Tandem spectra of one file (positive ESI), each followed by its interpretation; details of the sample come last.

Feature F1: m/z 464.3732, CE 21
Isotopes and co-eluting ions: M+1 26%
57.0700 4 C4H9+
74.0965 100 C4H12N+
203.0853 8
292.2996 7 C20H38N+
310.3104 5 C20H40NO+
446.3026 5
464.3732 8 C28H50NO4+ precursor
Annotation: Tentative composition C28H50NO4+. Estimated probability 0.78. It comes off at 4.9 min.

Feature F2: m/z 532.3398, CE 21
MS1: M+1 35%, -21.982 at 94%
59.9847 4
155.0686 4
376.3046 3
391.3202 100 C25H43O3+
420.9546 3
532.3386 46 C27H51NO7P+ precursor
Annotation: [M+H]+ of LPE 22:3, C27H50NO7P (rule-based lipid annotation). It comes off at 5.0 min.

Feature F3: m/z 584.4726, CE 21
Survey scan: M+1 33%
76.9451 6
89.0597 34 C4H9O2+
102.1279 9
133.0860 27 C6H13O3+
177.1122 10 C8H17O4+
185.7913 7
207.1231 7 C9H19O5+
211.1711 6
369.2604 7
371.2265 15 C16H35O9+
567.4470 8 C30H63O9+
584.4731 100 C30H66NO9+ precursor
Annotation: Ion formula C30H66NO9+; adduct and structure open. Likely class: Organooxygen compounds. Estimated probability 0.97. It comes off at 5.0 min.

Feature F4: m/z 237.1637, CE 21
83.0857 1
107.0853 2 C8H11+
131.0855 42 C10H11+
165.1353 1
219.2104 4
222.1408 3
237.1636 100 C18H21+ precursor
Annotation: Ion formula C18H21+; adduct and structure open. Estimated probability 0.99. It comes off at 5.0 min.
Ranked candidates: 1,1-bis(3,5-dimethylphenyl)ethanol, Cc1cc(C)cc(C(C)(O)c2cc(C)cc(C)c2)c1 as [M+H-H2O]+ (8%); 4-[1-(3,4-dimethylphenyl)ethenyl]-1,2-dimethylbenzene, C=C(c1ccc(C)c(C)c1)c1ccc(C)c(C)c1 as [M+H]+ (5%); 1-[1-(3,5-dimethylphenyl)ethenyl]-3,5-dimethylbenzene, C=C(c1cc(C)cc(C)c1)c1cc(C)cc(C)c1 as [M+H]+ (4%); 1,1-bis(2,5-dimethylphenyl)ethanol, Cc1ccc(C)c(C(C)(O)c2cc(C)ccc2C)c1 as [M+H-H2O]+ (3%); not listed (80%)

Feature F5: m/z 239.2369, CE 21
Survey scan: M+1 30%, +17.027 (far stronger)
55.0544 4 C4H7+
57.0699 100 C4H9+
67.0543 26 C5H7+
69.0699 26 C5H9+
71.0855 69 C5H11+
75.9659 4
81.0699 44 C6H9+
83.0856 42 C6H11+
85.1012 44 C6H13+
89.0599 8
95.0855 76 C7H11+
97.1011 25 C7H13+
102.1277 17
109.1011 40 C8H13+
111.1172 7 C8H15+
123.1168 28 C9H15+
125.1324 6 C9H17+
137.1325 15 C10H17+
151.1481 7 C11H19+
221.2276 7
235.7303 4
239.2369 88 C16H31O+ precursor
Annotation: Ion formula C16H31O+; adduct and structure open. Likely class: Fatty Acyls. Estimated probability 1.00. It comes off at 5.2 min.

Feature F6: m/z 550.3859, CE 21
86.0342 2
104.1069 27 C5H14NO+
184.0732 52 C5H15NO4P+
237.1824 2
397.1364 2
414.8692 3
418.4055 2
527.7185 2
532.3743 8
535.4291 2
550.3862 100 C28H57NO7P+ precursor
Annotation: LPC 20:1, C28H56NO7P, [M+H]+; lysophosphatidylcholine by its class-specific fragments. The chain is known only by its carbons and double bonds. It comes off at 5.2 min.

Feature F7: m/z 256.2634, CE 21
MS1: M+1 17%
88.0757 1 C4H10NO+
194.0090 1
256.2632 100 C16H34NO+ precursor
Annotation: Ion formula C16H34NO+; adduct and structure open. May be an in-source fragment. Estimated probability 0.91. It comes off at 5.1 min.

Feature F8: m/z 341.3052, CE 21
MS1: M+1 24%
57.0335 29 C3H5O+
57.0699 100 C4H9+
58.0732 24
69.0698 14 C5H9+
71.0855 85 C5H11+
72.0889 23
81.0698 28 C6H9+
83.0855 23 C6H11+
84.0890 12
85.1011 51 C6H13+
86.1045 19
95.0855 39 C7H11+
96.0887 22
97.1011 27 C7H13+
98.1045 16
109.1012 25 C8H13+
110.1045 18
111.1168 11 C8H15+
123.1168 12 C9H15+
268.2721 19
286.2821 42
341.3051 37 C21H41O3+ precursor
Annotation: Ion formula C21H41O3+; adduct and structure open. Likely class: Glycerolipids. Estimated probability 1.00. It comes off at 5.6 min.

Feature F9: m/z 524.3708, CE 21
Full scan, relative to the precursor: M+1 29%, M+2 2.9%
86.0963 1
104.1069 29 C5H14NO+
184.0733 35 C5H15NO4P+
203.0854 2
506.3596 9 C26H53NO6P+
524.3704 100 C26H55NO7P+ precursor
Annotation: Fragments are those of a lysophosphatidylcholine. Mass fits LPC 18:0, C26H54NO7P, as [M+H]+. It comes off at 5.2 min.

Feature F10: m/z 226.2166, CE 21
70.0002 4
86.0964 5 C5H12N+
90.9767 7
126.1282 5 C8H16N+
154.1591 23 C10H20N+
162.9219 4
226.2167 100 C14H28NO+ precursor
Annotation: Ion formula C14H28NO+; adduct and structure open. Estimated probability 0.99. It comes off at 4.9 min.

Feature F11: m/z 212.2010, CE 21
72.0808 4 C4H10N+
83.0855 2 C6H11+
86.0964 4 C5H12N+
97.9675 1
100.1121 2 C6H14N+
112.1120 5 C7H14N+
126.1279 3 C8H16N+
140.1434 22 C9H18N+
152.1435 4 C10H18N+
154.1591 6 C10H20N+
170.1542 2 C10H20NO+
212.2009 100 C13H26NO+ precursor
Annotation: Ion formula C13H26NO+; adduct and structure open. Estimated probability 0.99. It comes off at 5.5 min.

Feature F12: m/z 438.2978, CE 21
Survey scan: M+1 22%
54.8923 4
62.9388 4
89.0599 4
133.0859 8
140.8830 4
239.1489 12
266.2839 35 C18H36N+
284.2948 21 C18H38NO+
400.2969 4
420.2874 14 C21H43NO5P+
421.3522 8
438.2978 100 C21H45NO6P+ precursor
Annotation: [M+H]+ of LPE O-16:1, C21H44NO6P. Estimated probability 0.93. It comes off at 4.8 min.

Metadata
Source: Homo sapiens; human cytomegalovirus
Mass spectrometer: Thermo Orbitrap Exploris 240
Run details: method: positive mode, reversed phase C18; dose: 100 ug/mL; material: cultured primary fibroblast cells; treatment: HCMV infection with phosphonoacetic acid; time: 72 hours post infection; strain: primary human foreskin fibroblasts (HFF)
Title: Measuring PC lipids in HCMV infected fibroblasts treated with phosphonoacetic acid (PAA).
